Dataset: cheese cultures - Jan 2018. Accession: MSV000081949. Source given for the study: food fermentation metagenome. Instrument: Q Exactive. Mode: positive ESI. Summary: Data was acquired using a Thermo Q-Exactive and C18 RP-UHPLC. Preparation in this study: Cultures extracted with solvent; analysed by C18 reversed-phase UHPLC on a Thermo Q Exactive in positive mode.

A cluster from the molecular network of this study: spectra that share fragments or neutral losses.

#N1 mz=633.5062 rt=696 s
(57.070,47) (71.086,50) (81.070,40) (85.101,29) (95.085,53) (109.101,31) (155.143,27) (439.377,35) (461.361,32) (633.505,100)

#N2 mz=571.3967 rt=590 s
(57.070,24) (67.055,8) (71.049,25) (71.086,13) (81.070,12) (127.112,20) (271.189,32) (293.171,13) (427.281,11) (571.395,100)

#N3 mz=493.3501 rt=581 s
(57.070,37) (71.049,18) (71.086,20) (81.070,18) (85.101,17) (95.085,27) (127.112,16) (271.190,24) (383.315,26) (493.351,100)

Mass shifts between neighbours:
N3 to N1: +140.156, +C10H20
N3 to N2: +78.047, +C6H6

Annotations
N3: Likely formula C27H50O6 ([M+Na]+, ion C27H50NaO6+).
N1: Tentative composition C37H70NaO6+.
N2: Likely formula C33H56O6 ([M+Na]+, ion C33H56NaO6+).
